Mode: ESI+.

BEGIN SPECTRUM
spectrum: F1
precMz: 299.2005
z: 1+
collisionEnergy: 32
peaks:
#1 [81.070,4%] C6H9+
#2 [99.080,4%] C6H11O+
#3 [129.070,4%] C10H9+
#4 [131.086,4%] C10H11+
#5 [143.086,8%] C11H11+
#6 [145.101,4%] C11H13+
#7 [155.085,3%] C12H11+
#8 [157.102,6%] C12H13+
#9 [159.117,3%] C12H15+
#10 [169.101,4%] C13H13+
#11 [171.117,9%] C13H15+
#12 [183.116,5%] C14H15+
#13 [185.133,7%] C14H17+
#14 [187.112,5%] C13H15O+
#15 [197.132,6%] C15H17+
#16 [199.111,4%] C14H15O+
#17 [201.128,4%] C14H17O+ loss of C6H10O
#18 [223.147,3%]
#19 [263.178,5%]
#20 [281.190,13%] C20H25O+ loss of H2O
#21 [283.037,3%]
#22 [299.200,100%] precursor
END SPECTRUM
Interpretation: Ion formula C20H27O2+; adduct and structure open. Confidence 1.00. Retention 10.3 min.

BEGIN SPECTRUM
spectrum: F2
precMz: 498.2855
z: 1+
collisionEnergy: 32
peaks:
#1 [81.070,5%] C6H9+
#2 [91.054,2%] C7H7+
#3 [99.081,3%] C6H11O+
#4 [105.070,2%] C8H9+
#5 [107.073,3%] C7H9N+•
#6 [120.081,1%] C8H10N+
#7 [132.081,2%] C9H10N+
#8 [164.071,4%] C9H10NO2+
#9 [210.129,4%] C15H16N+
#10 [233.141,2%]
#11 [236.168,1%]
#12 [242.119,2%]
#13 [255.126,4%] C16H17NO2+•
#14 [256.131,6%] C13H20O5+•
#15 [336.196,3%] C22H26NO2+
#16 [382.201,20%] C23H28NO4+
#17 [400.218,2%]
#18 [434.271,2%] C28H36NO3+ loss of CH2O2 + H2O
#19 [452.283,3%]
#20 [462.274,1%]
#21 [480.269,6%]
#22 [498.285,100%] precursor
END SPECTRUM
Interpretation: Ion formula C29H40NO6+; adduct and structure open. Confidence 0.98. Retention 10.2 min.

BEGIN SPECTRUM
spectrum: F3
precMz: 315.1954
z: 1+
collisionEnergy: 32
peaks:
#1 [81.070,5%] C6H9+
#2 [93.070,6%] C7H9+
#3 [131.085,5%] C10H11+
#4 [143.086,6%] C11H11+
#5 [155.086,5%] C12H11+
#6 [157.101,6%] C12H13+
#7 [159.117,6%] C12H15+
#8 [171.117,7%] C13H15+
#9 [173.096,7%] C12H13O+
#10 [181.101,6%] C14H13+
#11 [185.097,10%] C13H13O+
#12 [191.109,5%]
#13 [195.117,6%] C15H15+
#14 [199.111,6%] C14H15O+
#15 [201.128,11%] C14H17O+
#16 [213.127,11%] C15H17O+
#17 [217.122,6%] C14H17O2+ loss of C6H10O
#18 [231.138,12%] C15H19O2+ loss of C5H8O
#19 [261.164,5%] C20H21+ loss of 3 H2O
#20 [279.174,11%] C20H23O+ loss of 2 H2O
#21 [297.185,35%] C20H25O2+ loss of H2O
#22 [315.195,100%] precursor
END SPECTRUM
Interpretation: Ion formula C20H27O3+; adduct and structure open. Confidence 1.00. Retention 10.3 min.

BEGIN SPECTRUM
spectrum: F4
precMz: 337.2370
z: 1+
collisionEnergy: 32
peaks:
#1 [69.070,47%] C5H9+
#2 [81.070,27%] C6H9+
#3 [93.070,22%] C7H9+
#4 [95.085,36%] C7H11+
#5 [105.071,24%] C8H9+
#6 [107.086,37%] C8H11+
#7 [109.101,19%] C8H13+
#8 [119.086,21%] C9H11+
#9 [125.096,36%] C8H13O+
#10 [131.086,24%] C10H11+
#11 [133.101,19%] C10H13+
#12 [145.101,30%] C11H13+
#13 [147.117,21%] C11H15+
#14 [159.118,19%] C12H15+
#15 [171.117,22%] C13H15+
#16 [189.128,19%] C13H17O+
#17 [207.138,24%] C13H19O2+
#18 [218.866,20%]
#19 [247.169,45%] C16H23O2+ loss of C4H10O2
#20 [283.204,22%]
#21 [301.216,100%] C20H29O2+ loss of 2 H2O
#22 [319.227,78%] C20H31O3+ loss of H2O
END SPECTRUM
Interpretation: Ion formula C20H33O4+; adduct and structure open. Confidence 1.00. Retention 10.3 min.

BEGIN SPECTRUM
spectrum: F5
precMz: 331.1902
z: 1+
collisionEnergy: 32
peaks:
#1 [131.086,9%] C10H11+
#2 [133.065,10%] C9H9O+
#3 [143.085,11%] C11H11+
#4 [145.101,12%] C11H13+
#5 [155.086,9%] C12H11+
#6 [157.101,8%] C12H13+
#7 [169.102,12%] C13H13+
#8 [171.081,10%] C12H11O+
#9 [173.096,22%] C12H13O+
#10 [183.117,8%] C14H15+
#11 [185.097,8%] C13H13O+
#12 [187.112,16%] C13H15O+
#13 [197.097,13%] C14H13O+
#14 [199.113,8%]
#15 [211.111,9%] C15H15O+
#16 [215.107,24%] C14H15O2+
#17 [229.122,8%] C15H17O2+
#18 [267.176,13%]
#19 [277.158,12%]
#20 [285.185,12%] C19H25O2+ loss of CH2O2
#21 [295.169,34%] C20H23O2+ loss of 2 H2O
#22 [313.180,100%] C20H25O3+ loss of H2O
END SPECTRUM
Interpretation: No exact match. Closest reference: Prostaglandin E2, CCCCCC(O)C=CC1C(O)CC(=O)C1CC=CCCCC(=O)O ([M+H-2H2O]+ 317.2111), shifted by +13.9793 (+O -H2). That gives C20H27O4+. The link is tentative. Retention 10.4 min.

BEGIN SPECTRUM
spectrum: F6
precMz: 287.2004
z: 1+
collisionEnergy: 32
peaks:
#1 [81.070,8%] C6H9+
#2 [93.070,6%] C7H9+
#3 [95.086,5%] C7H11+
#4 [105.070,6%] C8H9+
#5 [107.086,5%] C8H11+
#6 [117.070,7%] C9H9+
#7 [119.086,6%] C9H11+
#8 [129.070,5%] C10H9+
#9 [131.086,10%] C10H11+
#10 [133.101,5%] C10H13+
#11 [143.086,6%] C11H11+
#12 [145.101,12%] C11H13+
#13 [157.101,7%] C12H13+
#14 [159.118,11%] C12H15+
#15 [161.097,5%] C11H13O+
#16 [171.118,7%] C13H15+
#17 [173.134,5%]
#18 [175.112,6%] C12H15O+
#19 [185.133,7%] C14H17+
#20 [251.182,6%]
#21 [269.197,11%]
#22 [287.202,100%] precursor
END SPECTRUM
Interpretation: Ion formula C19H27O2+; adduct and structure open. Confidence 0.99. Retention 10.4 min.

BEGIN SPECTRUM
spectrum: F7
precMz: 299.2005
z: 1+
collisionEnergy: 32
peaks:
#1 [81.070,5%] C6H9+
#2 [93.070,5%] C7H9+
#3 [95.086,5%] C7H11+
#4 [105.070,5%] C8H9+
#5 [129.070,6%] C10H9+
#6 [131.085,5%] C10H11+
#7 [143.086,10%] C11H11+
#8 [145.101,8%] C11H13+
#9 [157.102,8%] C12H13+
#10 [159.117,7%] C12H15+
#11 [169.101,4%] C13H13+
#12 [171.117,12%] C13H15+
#13 [183.116,8%] C14H15+
#14 [185.132,8%] C14H17+
#15 [187.113,4%]
#16 [197.133,4%] C15H17+
#17 [201.128,12%] C14H17O+ loss of C6H10O
#18 [253.197,4%]
#19 [263.179,4%] C20H23+ loss of 2 H2O
#20 [271.206,5%] C19H27O+ loss of CO
#21 [281.190,13%] C20H25O+ loss of H2O
#22 [299.201,100%] precursor
END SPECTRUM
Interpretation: Ion formula C20H27O2+; adduct and structure open. Confidence 1.00. Retention 10.2 min.

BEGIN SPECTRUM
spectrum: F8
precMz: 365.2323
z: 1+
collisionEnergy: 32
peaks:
#1 [81.070,34%] C6H9+
#2 [85.029,27%] C4H5O2+
#3 [85.065,33%] C5H9O+
#4 [95.086,26%] C7H11+
#5 [105.070,23%] C8H9+
#6 [123.082,24%]
#7 [145.102,33%] C11H13+
#8 [159.116,36%]
#9 [169.101,29%] C13H13+
#10 [189.092,30%] C12H13O2+
#11 [199.109,29%]
#12 [201.128,38%] C14H17O+
#13 [202.874,32%]
#14 [218.868,66%]
#15 [260.847,29%]
#16 [297.185,100%] C20H25O2+ loss of CH8O3
#17 [315.195,88%] C20H27O3+ loss of CH6O2
#18 [329.218,34%]
#19 [333.079,34%]
#20 [333.208,52%]
#21 [336.930,88%]
#22 [347.223,31%] C21H31O4+ loss of H2O
END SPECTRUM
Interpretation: Ion formula C21H33O5+; adduct and structure open. Confidence 0.97. Retention 10.3 min.
Possible structures for C21H32O5 [M+H]+ (probability): COC12CC3C(CC(O)C4C(C)(CO)CCCC34C)C(C)C1=CC(=O)O2 0.08; COC(=O)CC1C(=O)CCC2(C)C1CCC13CC(CCC12)C(O)(CO)C3 0.08; Brabetaicicene X, COCC1(O)CCC2C1=CC1(C)C(=O)CC3(C(C)C)OC13CC(O)C2C 0.04; none of these 0.80

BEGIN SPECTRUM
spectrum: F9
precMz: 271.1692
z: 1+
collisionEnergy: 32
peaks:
#1 [81.070,46%] C6H9+
#2 [84.961,29%]
#3 [93.070,28%] C7H9+
#4 [95.086,44%] C7H11+
#5 [117.070,41%] C9H9+
#6 [131.086,77%] C10H11+
#7 [133.102,30%] C10H13+
#8 [143.087,38%]
#9 [145.102,82%] C11H13+
#10 [155.086,32%] C12H11+
#11 [157.101,58%] C12H13+
#12 [159.118,100%] C12H15+
#13 [171.118,43%]
#14 [173.097,36%] C12H13O+ loss of C6H10O
#15 [173.133,54%] C13H17+ loss of C5H6O2
#16 [183.118,41%]
#17 [187.112,29%] C13H15O+ loss of C5H8O
#18 [197.133,39%] C15H17+ loss of C3H6O2
#19 [201.128,57%] C14H17O+ loss of C4H6O
#20 [235.148,32%] C18H19+ loss of 2 H2O
#21 [253.153,28%]
#22 [253.207,66%]
END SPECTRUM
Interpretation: Ion formula C18H23O2+; adduct and structure open. Confidence 0.99. Retention 10.2 min.

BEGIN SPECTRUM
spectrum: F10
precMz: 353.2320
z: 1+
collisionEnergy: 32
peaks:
#1 [79.054,19%] C6H7+
#2 [81.070,40%] C6H9+
#3 [91.054,19%] C7H7+
#4 [93.070,24%] C7H9+
#5 [95.086,27%] C7H11+
#6 [107.086,34%] C8H11+
#7 [117.070,21%] C9H9+
#8 [119.086,21%] C9H11+
#9 [121.101,66%] C9H13+
#10 [133.102,24%]
#11 [145.102,33%] C11H13+
#12 [147.116,27%] C11H15+
#13 [157.102,28%]
#14 [159.117,30%] C12H15+
#15 [171.118,20%] C13H15+
#16 [263.200,49%] C17H27O2+ loss of C3H6O3
#17 [273.184,42%] C18H25O2+ loss of C2H8O3
#18 [281.191,25%] C20H25O+ loss of H8O4
#19 [289.217,27%] C19H29O2+ loss of CH2O2 + H2O
#20 [299.200,100%] C20H27O2+ loss of 3 H2O
#21 [317.211,77%] C20H29O3+ loss of 2 H2O
#22 [335.225,19%]
END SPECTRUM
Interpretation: Ion formula C20H33O5+; adduct and structure open. Confidence 1.00. Retention 10.3 min.

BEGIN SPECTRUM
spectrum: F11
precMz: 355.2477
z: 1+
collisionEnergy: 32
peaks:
#1 [69.070,24%] C5H9+
#2 [79.054,19%] C6H7+
#3 [81.070,33%] C6H9+
#4 [93.070,26%] C7H9+
#5 [95.086,43%] C7H11+
#6 [99.080,26%] C6H11O+
#7 [105.070,26%] C8H9+
#8 [107.085,36%] C8H11+
#9 [109.101,23%] C8H13+
#10 [119.086,32%] C9H11+
#11 [121.102,21%] C9H13+
#12 [131.086,32%] C10H11+
#13 [133.101,31%] C10H13+
#14 [145.101,37%] C11H13+
#15 [147.118,18%] C11H15+
#16 [159.116,27%] C12H15+
#17 [173.134,19%]
#18 [207.137,20%] C13H19O2+
#19 [247.169,82%]
#20 [275.202,40%] C18H27O2+ loss of C2H8O3
#21 [301.216,100%] C20H29O2+ loss of 3 H2O
#22 [319.227,63%] C20H31O3+ loss of 2 H2O
END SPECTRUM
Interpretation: Ion formula C20H35O5+; adduct and structure open. Confidence 1.00. Retention 10.3 min.
Possible structures for C20H34O5 [M+H]+ (probability): CC1CCC2(CO)C(C(=O)O)=CCCC2C1(C)CCC(CO)CCO 0.06; dinoprost, CCCCCC(O)C=CC1C(O)CC(O)C1CC=CCCCC(=O)O 0.05; none of these 0.89

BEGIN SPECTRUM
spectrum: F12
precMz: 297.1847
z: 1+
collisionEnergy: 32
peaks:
#1 [81.070,4%] C6H9+
#2 [93.070,7%] C7H9+
#3 [129.070,4%] C10H9+
#4 [131.086,5%] C10H11+
#5 [143.086,5%] C11H11+
#6 [145.101,4%] C11H13+
#7 [155.086,5%] C12H11+
#8 [157.101,5%] C12H13+
#9 [159.117,5%] C12H15+
#10 [169.101,5%] C13H13+
#11 [171.081,4%] C12H11O+
#12 [171.117,6%] C13H15+
#13 [173.096,4%] C12H13O+
#14 [181.101,5%] C14H13+
#15 [185.096,9%] C13H13O+
#16 [195.116,6%] C15H15+
#17 [199.112,6%] C14H15O+ loss of C6H10O
#18 [201.127,8%] C14H17O+ loss of C6H8O
#19 [213.128,15%] C15H17O+ loss of C5H8O
#20 [261.163,6%] C20H21+ loss of 2 H2O
#21 [279.174,18%] C20H23O+ loss of H2O
#22 [297.185,100%] precursor
END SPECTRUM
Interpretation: Ion formula C20H25O2+; adduct and structure open. Confidence 1.00. Retention 10.4 min.

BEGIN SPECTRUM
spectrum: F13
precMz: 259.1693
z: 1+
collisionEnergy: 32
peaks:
#1 [67.054,5%] C5H7+
#2 [84.960,7%]
#3 [105.070,8%] C8H9+
#4 [107.086,5%] C8H11+
#5 [117.070,14%] C9H9+
#6 [125.096,6%] C8H13O+
#7 [129.071,5%]
#8 [131.086,25%] C10H11+
#9 [143.086,16%] C11H11+
#10 [145.101,14%] C11H13+
#11 [147.081,7%] C10H11O+
#12 [157.102,8%] C12H13+
#13 [161.096,11%] C11H13O+ loss of C6H10O
#14 [203.939,7%]
#15 [212.948,11%]
#16 [213.166,5%]
#17 [213.961,7%]
#18 [218.869,5%]
#19 [223.150,10%]
#20 [241.158,15%] C17H21O+ loss of H2O
#21 [245.045,15%]
#22 [259.169,100%] precursor
END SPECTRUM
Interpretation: Ion formula C17H23O2+; adduct and structure open. Confidence 1.00. Retention 10.2 min.

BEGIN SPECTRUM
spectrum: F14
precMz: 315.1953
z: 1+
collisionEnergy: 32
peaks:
#1 [81.070,5%] C6H9+
#2 [93.070,5%] C7H9+
#3 [129.070,5%] C10H9+
#4 [131.086,6%] C10H11+
#5 [133.065,5%] C9H9O+
#6 [143.086,6%] C11H11+
#7 [145.065,6%] C10H9O+
#8 [155.086,6%] C12H11+
#9 [157.101,6%] C12H13+
#10 [159.081,5%] C11H11O+
#11 [159.117,6%] C12H15+
#12 [171.117,6%] C13H15+
#13 [181.101,6%] C14H13+
#14 [185.096,7%] C13H13O+
#15 [195.117,5%] C15H15+
#16 [199.112,6%] C14H15O+
#17 [201.127,6%] C14H17O+
#18 [213.128,7%] C15H17O+
#19 [231.138,11%] C15H19O2+ loss of C5H8O
#20 [279.174,8%] C20H23O+ loss of 2 H2O
#21 [297.184,21%] C20H25O2+ loss of H2O
#22 [315.195,100%] precursor
END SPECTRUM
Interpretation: Ion formula C20H27O3+; adduct and structure open. Confidence 1.00. Retention 10.3 min.

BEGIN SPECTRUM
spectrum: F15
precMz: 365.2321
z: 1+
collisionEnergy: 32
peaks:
#1 [81.070,22%] C6H9+
#2 [85.028,18%] C4H5O2+
#3 [93.070,17%] C7H9+
#4 [95.086,17%] C7H11+
#5 [131.086,19%] C10H11+
#6 [143.086,16%] C11H11+
#7 [145.102,23%] C11H13+
#8 [157.102,15%] C12H13+
#9 [159.118,15%] C12H15+
#10 [171.118,15%] C13H15+
#11 [189.092,22%]
#12 [201.128,16%] C14H17O+
#13 [213.129,21%]
#14 [231.139,16%] C15H19O2+
#15 [279.173,25%]
#16 [297.184,91%] C20H25O2+ loss of CH8O3
#17 [315.195,100%] C20H27O3+ loss of CH6O2
#18 [329.212,15%] C21H29O3+ loss of 2 H2O
#19 [333.207,25%] C20H29O4+ loss of CH4O
#20 [336.930,18%]
#21 [347.133,27%]
#22 [347.220,16%]
END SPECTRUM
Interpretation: Ion formula C21H33O5+; adduct and structure open. Confidence 0.99. Retention 10.3 min.

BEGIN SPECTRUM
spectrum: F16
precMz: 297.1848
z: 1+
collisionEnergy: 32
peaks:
#1 [93.070,4%] C7H9+
#2 [129.071,5%] C10H9+
#3 [131.086,4%] C10H11+
#4 [143.086,5%] C11H11+
#5 [155.086,5%] C12H11+
#6 [157.102,6%] C12H13+
#7 [169.100,6%] C13H13+
#8 [171.117,4%] C13H15+
#9 [181.102,7%] C14H13+
#10 [183.116,5%]
#11 [185.096,6%] C13H13O+
#12 [195.118,6%]
#13 [199.112,10%] C14H15O+ loss of C6H10O
#14 [201.127,4%] C14H17O+ loss of C6H8O
#15 [213.127,9%]
#16 [237.172,4%]
#17 [261.165,7%]
#18 [265.017,4%]
#19 [279.174,18%] C20H23O+ loss of H2O
#20 [281.051,7%]
#21 [283.030,11%]
#22 [297.186,100%] precursor
END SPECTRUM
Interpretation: Ion formula C20H25O2+; adduct and structure open. Confidence 1.00. Retention 10.3 min.

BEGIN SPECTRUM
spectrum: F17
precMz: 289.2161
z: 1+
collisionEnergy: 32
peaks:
#1 [69.070,4%] C5H9+
#2 [79.054,4%] C6H7+
#3 [81.070,7%] C6H9+
#4 [91.055,5%] C7H7+
#5 [93.070,7%] C7H9+
#6 [95.085,8%] C7H11+
#7 [105.070,13%] C8H9+
#8 [107.086,6%] C8H11+
#9 [109.101,4%] C8H13+
#10 [119.086,13%] C9H11+
#11 [121.101,6%] C9H13+
#12 [131.087,6%] C10H11+
#13 [133.101,14%] C10H13+
#14 [135.117,5%] C10H15+
#15 [145.102,6%] C11H13+
#16 [147.117,12%] C11H15+
#17 [159.116,7%]
#18 [161.134,12%]
#19 [173.097,8%] C12H13O+
#20 [173.133,6%] C13H17+
#21 [271.217,6%]
#22 [289.218,100%] precursor
END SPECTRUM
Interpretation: Ion formula C19H29O2+; adduct and structure open. Confidence 1.00. Retention 10.3 min.

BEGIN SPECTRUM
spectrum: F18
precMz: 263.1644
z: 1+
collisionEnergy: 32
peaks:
#1 [67.055,20%] C5H7+
#2 [79.054,33%] C6H7+
#3 [81.070,32%] C6H9+
#4 [93.070,72%] C7H9+
#5 [95.086,37%] C7H11+
#6 [99.081,17%] C6H11O+
#7 [105.070,29%] C8H9+
#8 [107.086,53%] C8H11+
#9 [109.102,24%] C8H13+
#10 [119.086,28%] C9H11+
#11 [121.066,16%]
#12 [121.101,68%] C9H13+
#13 [133.101,28%] C10H13+
#14 [135.117,100%] C10H15+
#15 [147.117,29%] C11H15+
#16 [149.133,38%] C11H17+
#17 [161.133,22%] C12H17+
#18 [173.132,19%] C13H17+ loss of C3H6O3
#19 [217.159,19%] C15H21O+ loss of CH2O2
#20 [227.182,18%]
#21 [235.169,26%] C15H23O2+ loss of CO
#22 [245.144,24%]
END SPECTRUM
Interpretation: Ion formula C16H23O3+; adduct and structure open. Confidence 1.00. Retention 10.3 min.

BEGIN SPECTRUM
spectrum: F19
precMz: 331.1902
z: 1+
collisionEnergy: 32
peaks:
#1 [117.070,9%] C9H9+
#2 [143.087,10%] C11H11+
#3 [157.101,9%] C12H13+
#4 [159.081,17%] C11H11O+
#5 [161.097,8%] C11H13O+
#6 [169.101,13%] C13H13+
#7 [171.081,21%] C12H11O+
#8 [173.096,8%] C12H13O+
#9 [181.101,9%] C14H13+
#10 [185.097,13%] C13H13O+
#11 [187.112,11%] C13H15O+
#12 [195.118,9%]
#13 [199.111,12%] C14H15O+
#14 [211.112,12%] C15H15O+
#15 [219.115,12%]
#16 [229.122,18%] C15H17O2+
#17 [237.127,20%]
#18 [253.160,10%] C18H21O+ loss of C2H6O3
#19 [255.139,11%]
#20 [277.156,14%]
#21 [295.169,32%] C20H23O2+ loss of 2 H2O
#22 [313.180,100%] C20H25O3+ loss of H2O
END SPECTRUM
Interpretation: Ion formula C20H27O4+; adduct and structure open. Confidence 1.00. Retention 10.3 min.

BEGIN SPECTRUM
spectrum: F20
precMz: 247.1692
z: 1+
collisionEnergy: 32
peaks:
#1 [69.070,3%] C5H9+
#2 [81.070,3%] C6H9+
#3 [91.054,9%] C7H7+
#4 [93.070,4%] C7H9+
#5 [105.070,11%] C8H9+
#6 [107.086,2%] C8H11+
#7 [117.070,4%] C9H9+
#8 [119.086,21%] C9H11+
#9 [131.085,7%] C10H11+
#10 [133.101,31%] C10H13+
#11 [145.101,12%] C11H13+
#12 [147.118,4%] C11H15+
#13 [159.118,3%]
#14 [184.913,3%]
#15 [185.135,2%]
#16 [187.112,5%] C13H15O+ loss of C3H8O
#17 [187.150,5%]
#18 [201.166,2%]
#19 [211.150,3%]
#20 [219.027,2%]
#21 [229.159,3%] C16H21O+ loss of H2O
#22 [247.171,100%] precursor
END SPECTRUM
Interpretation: Ion formula C16H23O2+; adduct and structure open. Confidence 1.00. Retention 10.4 min.

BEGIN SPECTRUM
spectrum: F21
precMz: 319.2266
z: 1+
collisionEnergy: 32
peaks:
#1 [69.070,14%] C5H9+
#2 [81.070,12%] C6H9+
#3 [91.055,9%] C7H7+
#4 [93.070,11%] C7H9+
#5 [95.085,11%] C7H11+
#6 [105.070,13%] C8H9+
#7 [107.085,16%] C8H11+
#8 [119.086,16%] C9H11+
#9 [131.086,21%] C10H11+
#10 [133.101,16%] C10H13+
#11 [145.101,25%] C11H13+
#12 [147.117,10%] C11H15+
#13 [159.117,12%] C12H15+
#14 [171.116,11%] C13H15+
#15 [173.133,11%] C13H17+
#16 [185.132,10%] C14H17+
#17 [187.148,11%] C14H19+
#18 [189.127,9%] C13H17O+
#19 [247.169,100%] C16H23O2+ loss of C4H8O
#20 [283.204,13%]
#21 [301.216,81%] C20H29O2+ loss of H2O
#22 [319.227,99%] precursor
END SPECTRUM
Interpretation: Ion formula C20H31O3+; adduct and structure open. Confidence 1.00. Retention 10.4 min.

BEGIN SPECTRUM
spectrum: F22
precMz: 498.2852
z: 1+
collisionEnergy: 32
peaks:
#1 [81.070,13%] C6H9+
#2 [99.080,5%] C6H11O+
#3 [105.070,2%] C8H9+
#4 [106.065,3%] C7H8N+
#5 [107.073,6%] C7H9N+•
#6 [118.065,4%] C8H8N+
#7 [120.081,2%]
#8 [132.081,3%] C9H10N+
#9 [146.097,2%]
#10 [164.071,6%] C9H10NO2+
#11 [208.113,1%]
#12 [210.128,10%] C15H16N+
#13 [233.141,5%] C14H19NO2+•
#14 [242.117,2%]
#15 [254.119,2%]
#16 [255.125,7%] C16H17NO2+•
#17 [256.132,4%]
#18 [336.196,8%] C22H26NO2+
#19 [364.198,1%]
#20 [382.201,47%] C23H28NO4+
#21 [480.275,5%] C29H38NO5+ loss of H2O
#22 [498.285,100%] precursor
END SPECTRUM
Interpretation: Ion formula C29H40NO6+; adduct and structure open. Confidence 0.98. Retention 10.3 min.

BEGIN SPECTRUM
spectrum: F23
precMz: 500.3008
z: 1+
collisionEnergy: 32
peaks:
#1 [79.054,1%]
#2 [81.070,13%] C6H9+
#3 [91.054,2%] C7H7+
#4 [99.081,4%] C6H11O+
#5 [105.070,2%] C8H9+
#6 [107.073,4%] C7H9N+•
#7 [120.081,7%] C8H10N+
#8 [132.080,1%]
#9 [210.127,1%]
#10 [219.138,1%]
#11 [235.158,6%] C14H21NO2+•
#12 [236.164,2%]
#13 [320.201,1%]
#14 [324.196,1%]
#15 [338.211,17%] C22H28NO2+
#16 [366.206,1%]
#17 [370.198,1%]
#18 [384.217,41%] C23H30NO4+
#19 [436.285,2%]
#20 [454.297,2%] C28H40NO4+ loss of CH2O2
#21 [482.290,5%] C29H40NO5+ loss of H2O
#22 [500.301,100%] precursor
END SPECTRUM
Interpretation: Ion formula C29H42NO6+; adduct and structure open. Confidence 0.99. Retention 10.2 min.

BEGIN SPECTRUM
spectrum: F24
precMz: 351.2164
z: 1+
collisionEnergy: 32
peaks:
#1 [69.070,8%] C5H9+
#2 [81.070,30%]
#3 [99.081,32%] C6H11O+
#4 [129.070,9%] C10H9+
#5 [133.065,11%] C9H9O+
#6 [143.086,9%] C11H11+
#7 [157.102,11%] C12H13+
#8 [167.085,9%] C13H11+
#9 [171.117,8%]
#10 [181.101,10%] C14H13+
#11 [185.097,20%] C13H13O+
#12 [199.111,16%]
#13 [201.129,12%]
#14 [203.107,11%] C13H15O2+
#15 [213.128,17%]
#16 [217.122,28%] C14H17O2+
#17 [231.138,12%] C15H19O2+
#18 [279.174,19%] C20H23O+ loss of H8O4
#19 [297.185,50%] C20H25O2+ loss of 3 H2O
#20 [315.195,100%] C20H27O3+ loss of 2 H2O
#21 [333.207,56%] C20H29O4+ loss of H2O
#22 [351.221,12%] precursor
END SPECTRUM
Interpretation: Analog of 13,14-dihydro-15-keto Prostaglandin D2 (CCCCCC(=O)CCC1C(=O)CC(O)C1CC=CCCCC(=O)O); mass difference -2.0157, -H2. So [M+H]+ of C20H30O5. The scaffold is a hypothesis. Retention 10.3 min.

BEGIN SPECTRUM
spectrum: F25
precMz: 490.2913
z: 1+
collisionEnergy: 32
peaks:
#1 [82.053,3%]
#2 [83.060,2%]
#3 [95.061,9%] C5H7N2+
#4 [110.071,67%] C5H8N3+
#5 [112.087,2%]
#6 [122.071,7%] C6H8N3+
#7 [137.096,2%]
#8 [138.103,10%] C7H12N3+
#9 [156.077,100%] C6H10N3O2+
#10 [164.082,4%]
#11 [299.202,3%]
#12 [301.215,2%]
#13 [410.281,4%]
#14 [428.292,15%] C25H38N3O3+ loss of CH2O3
#15 [472.281,17%] C26H38N3O5+ loss of H2O
#16 [490.292,73%] precursor
END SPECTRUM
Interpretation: Ion formula C26H40N3O6+; adduct and structure open. Confidence 1.00. Retention 10.2 min.

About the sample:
Acquired on: Thermo Q Exactive HF-X Orbitrap
Run type: pooled QC
Sample: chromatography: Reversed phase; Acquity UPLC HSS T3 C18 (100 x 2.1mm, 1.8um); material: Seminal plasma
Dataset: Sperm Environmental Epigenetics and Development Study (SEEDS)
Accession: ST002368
